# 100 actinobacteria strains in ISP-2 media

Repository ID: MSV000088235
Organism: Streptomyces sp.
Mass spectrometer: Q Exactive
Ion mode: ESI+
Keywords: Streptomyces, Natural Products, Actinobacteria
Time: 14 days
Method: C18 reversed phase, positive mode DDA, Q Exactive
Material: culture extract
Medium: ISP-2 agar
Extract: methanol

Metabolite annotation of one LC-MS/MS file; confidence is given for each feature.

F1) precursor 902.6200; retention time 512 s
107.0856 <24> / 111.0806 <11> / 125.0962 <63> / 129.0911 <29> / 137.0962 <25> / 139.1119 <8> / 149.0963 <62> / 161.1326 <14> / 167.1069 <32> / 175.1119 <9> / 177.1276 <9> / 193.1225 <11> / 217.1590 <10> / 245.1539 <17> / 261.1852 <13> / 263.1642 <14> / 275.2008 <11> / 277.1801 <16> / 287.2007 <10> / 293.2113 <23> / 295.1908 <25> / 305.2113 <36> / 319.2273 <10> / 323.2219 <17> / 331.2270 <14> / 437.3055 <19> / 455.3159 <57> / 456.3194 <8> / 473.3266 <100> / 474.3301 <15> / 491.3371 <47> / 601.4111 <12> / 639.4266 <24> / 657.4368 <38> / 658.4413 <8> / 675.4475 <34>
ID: Main product ions: 491.3371 C29H47O6+, 473.3266 C29H45O5+, 455.3159 C29H43O4+, 305.2113 C19H29O3+, 149.0963 C10H13O+, 125.0962 C8H13O+. Ion C48H88NO14+, likely [M+NH4]+ of C48H84O14; structure open. (p = 0.98)

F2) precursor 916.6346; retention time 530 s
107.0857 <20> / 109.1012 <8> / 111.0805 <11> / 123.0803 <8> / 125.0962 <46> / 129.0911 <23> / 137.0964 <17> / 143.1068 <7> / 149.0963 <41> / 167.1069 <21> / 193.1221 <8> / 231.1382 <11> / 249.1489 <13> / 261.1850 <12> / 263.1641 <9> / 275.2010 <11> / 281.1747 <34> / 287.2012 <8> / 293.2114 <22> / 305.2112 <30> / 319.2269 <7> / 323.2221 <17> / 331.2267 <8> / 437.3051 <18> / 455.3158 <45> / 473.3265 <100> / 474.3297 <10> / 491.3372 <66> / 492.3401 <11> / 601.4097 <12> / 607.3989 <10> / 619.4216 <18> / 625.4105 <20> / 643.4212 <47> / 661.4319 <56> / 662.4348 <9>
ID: Fragments: 491.3372 C29H47O6+, 473.3265 C29H45O5+, 455.3158 C29H43O4+, 281.1747 C16H25O4+, 149.0963 C10H13O+, 125.0962 C8H13O+. Ion C49H90NO14+, likely [M+NH4]+ of C49H86O14; structure open. (p = 0.91)

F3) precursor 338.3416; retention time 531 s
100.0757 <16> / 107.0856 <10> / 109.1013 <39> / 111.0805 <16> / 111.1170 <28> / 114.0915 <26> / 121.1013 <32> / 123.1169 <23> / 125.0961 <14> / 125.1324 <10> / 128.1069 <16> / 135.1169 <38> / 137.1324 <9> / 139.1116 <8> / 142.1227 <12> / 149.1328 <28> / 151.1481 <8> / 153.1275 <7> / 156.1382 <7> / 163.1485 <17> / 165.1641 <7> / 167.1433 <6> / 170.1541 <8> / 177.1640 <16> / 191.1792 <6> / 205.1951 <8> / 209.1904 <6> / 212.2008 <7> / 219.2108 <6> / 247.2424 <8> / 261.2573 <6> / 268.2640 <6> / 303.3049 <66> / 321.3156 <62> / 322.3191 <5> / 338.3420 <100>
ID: Assigned ions: 321.3156 C22H41O+, 303.3049 C22H39+, 135.1169 C10H15+, 121.1013 C9H13+, 111.1170 C8H15+, 109.1013 C8H13+. Tentative: FA 22:1 amide (C22H43NO, [M+H]+). The chain is known only by its carbons and double bonds. Class: fatty acid amide.

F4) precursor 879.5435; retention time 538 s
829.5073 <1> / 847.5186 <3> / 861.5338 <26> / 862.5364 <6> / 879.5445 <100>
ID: Main product ions: 861.5338 C46H78NaO13+, 847.5186 C45H76NaO13+. Ion C46H80NaO14+, likely [M+Na]+ of C46H80O14; structure open. (p = 0.96)

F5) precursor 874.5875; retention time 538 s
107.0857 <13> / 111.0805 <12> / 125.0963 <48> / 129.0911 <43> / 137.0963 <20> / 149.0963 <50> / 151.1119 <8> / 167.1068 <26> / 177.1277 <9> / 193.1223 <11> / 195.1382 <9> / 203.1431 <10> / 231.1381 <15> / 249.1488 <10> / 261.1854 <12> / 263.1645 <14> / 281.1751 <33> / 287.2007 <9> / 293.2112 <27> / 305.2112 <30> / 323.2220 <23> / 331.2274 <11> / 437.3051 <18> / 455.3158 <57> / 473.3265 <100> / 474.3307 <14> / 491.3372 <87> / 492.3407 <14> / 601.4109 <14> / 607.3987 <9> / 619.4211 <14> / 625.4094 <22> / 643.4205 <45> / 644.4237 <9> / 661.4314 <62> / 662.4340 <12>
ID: Ion C46H84NO14+, likely [M+NH4]+ of C46H80O14; structure open. (p = 0.97)

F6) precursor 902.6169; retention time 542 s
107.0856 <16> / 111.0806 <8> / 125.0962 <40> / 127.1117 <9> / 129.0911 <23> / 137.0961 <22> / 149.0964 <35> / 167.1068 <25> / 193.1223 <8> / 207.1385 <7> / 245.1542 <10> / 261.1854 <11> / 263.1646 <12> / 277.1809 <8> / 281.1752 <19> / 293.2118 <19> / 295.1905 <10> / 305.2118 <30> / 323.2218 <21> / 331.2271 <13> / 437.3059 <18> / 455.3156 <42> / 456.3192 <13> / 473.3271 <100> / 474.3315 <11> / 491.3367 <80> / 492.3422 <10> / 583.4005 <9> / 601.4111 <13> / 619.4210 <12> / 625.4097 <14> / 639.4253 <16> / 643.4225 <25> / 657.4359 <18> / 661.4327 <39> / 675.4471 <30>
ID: Peaks explained: 491.3367 C29H47O6+, 473.3271 C29H45O5+. Ion C48H88NO14+, likely [M+NH4]+ of C48H84O14; structure open. (p = 0.97)

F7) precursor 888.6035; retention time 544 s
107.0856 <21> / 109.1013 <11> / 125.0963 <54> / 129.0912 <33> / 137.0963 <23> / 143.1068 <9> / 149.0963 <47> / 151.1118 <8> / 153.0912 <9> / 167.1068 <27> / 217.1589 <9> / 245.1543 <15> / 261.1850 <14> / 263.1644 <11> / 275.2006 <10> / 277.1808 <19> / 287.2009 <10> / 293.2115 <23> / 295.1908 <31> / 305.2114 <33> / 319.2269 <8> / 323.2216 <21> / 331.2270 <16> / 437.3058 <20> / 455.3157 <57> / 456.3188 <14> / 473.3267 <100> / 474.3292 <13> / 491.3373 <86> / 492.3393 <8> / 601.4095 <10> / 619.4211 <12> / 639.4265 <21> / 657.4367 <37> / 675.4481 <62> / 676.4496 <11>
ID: Peaks explained: 491.3373 C29H47O6+, 473.3267 C29H45O5+, 455.3157 C29H43O4+, 125.0963 C8H13O+. Ion C47H86NO14+, likely [M+NH4]+ of C47H82O14; structure open. Likely class: Organooxygen compounds. (p = 0.99)

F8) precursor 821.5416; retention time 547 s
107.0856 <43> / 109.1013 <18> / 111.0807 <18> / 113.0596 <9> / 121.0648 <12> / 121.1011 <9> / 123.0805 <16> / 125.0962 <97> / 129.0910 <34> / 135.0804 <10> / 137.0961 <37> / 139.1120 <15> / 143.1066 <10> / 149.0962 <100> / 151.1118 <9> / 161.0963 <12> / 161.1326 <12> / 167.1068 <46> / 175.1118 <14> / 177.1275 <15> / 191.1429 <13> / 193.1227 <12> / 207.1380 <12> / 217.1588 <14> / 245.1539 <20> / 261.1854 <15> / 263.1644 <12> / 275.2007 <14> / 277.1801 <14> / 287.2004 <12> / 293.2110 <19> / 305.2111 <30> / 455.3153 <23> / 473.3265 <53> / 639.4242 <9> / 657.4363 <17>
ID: The ion is C46H77O12+. (p = 1.00)

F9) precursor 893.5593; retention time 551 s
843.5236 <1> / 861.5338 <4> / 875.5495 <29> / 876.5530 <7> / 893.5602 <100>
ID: Ion C47H82NaO14+, likely [M+Na]+ of C47H82O14; structure open. (p = 0.96)

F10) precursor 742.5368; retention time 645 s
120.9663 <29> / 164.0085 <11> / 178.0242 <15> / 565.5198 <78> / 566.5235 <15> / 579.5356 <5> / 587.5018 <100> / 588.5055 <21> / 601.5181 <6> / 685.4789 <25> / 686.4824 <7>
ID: Fragment formulas: 685.4789 C36H71NaO8P+, 178.0242 C3H10NNaO4P+, 164.0085 C2H8NNaO4P+. Ion C39H78NNaO8P+, likely [M+Na]+ of C39H78NO8P; structure open. Likely class: Glycerophospholipids. (p = 0.99).
Structure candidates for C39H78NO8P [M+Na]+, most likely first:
  0.18 CCCCCCCCCCCCCCCCCC(=O)OCC(COP(=O)(O)OCCNC)OC(=O)CCCCCCCCCCCCCC
  0.16 CCCCCCCCCCCCCCCCCC(=O)OC(COC(=O)CCCCCCCCCCCCCC)COP(=O)(O)OCCNC
  0.66 something else

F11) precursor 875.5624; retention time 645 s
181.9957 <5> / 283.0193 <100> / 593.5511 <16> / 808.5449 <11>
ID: Ion C44H85NaO13P+, likely [M+Na]+ of C44H85O13P; structure open. Likely class: Glycerophospholipids. (p = 0.98)

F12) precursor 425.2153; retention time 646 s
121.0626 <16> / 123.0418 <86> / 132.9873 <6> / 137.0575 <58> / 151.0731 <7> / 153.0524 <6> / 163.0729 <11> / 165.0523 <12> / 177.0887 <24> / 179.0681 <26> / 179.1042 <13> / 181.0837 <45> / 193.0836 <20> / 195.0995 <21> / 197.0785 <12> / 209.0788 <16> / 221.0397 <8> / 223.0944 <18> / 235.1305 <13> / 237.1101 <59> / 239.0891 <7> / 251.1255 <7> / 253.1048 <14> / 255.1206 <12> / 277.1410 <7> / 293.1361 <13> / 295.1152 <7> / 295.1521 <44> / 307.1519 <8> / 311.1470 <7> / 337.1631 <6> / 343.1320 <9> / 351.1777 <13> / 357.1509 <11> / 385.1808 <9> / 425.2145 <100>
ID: Fragments: 237.1101 C11H18NaO4+, 123.0418 C5H8NaO2+. Ion C20H34NaO8+, likely [M+Na]+ of C20H34O8; structure open. (p = 0.91)

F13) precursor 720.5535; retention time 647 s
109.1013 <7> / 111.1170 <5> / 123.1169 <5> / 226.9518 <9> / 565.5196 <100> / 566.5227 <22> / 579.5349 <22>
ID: Peaks explained: 579.5349 C37H71O4+, 565.5196 C36H69O4+, 109.1013 C8H13+. The ion is C39H79NO8P+. Likely class: Glycerophospholipids. (p = 0.99)
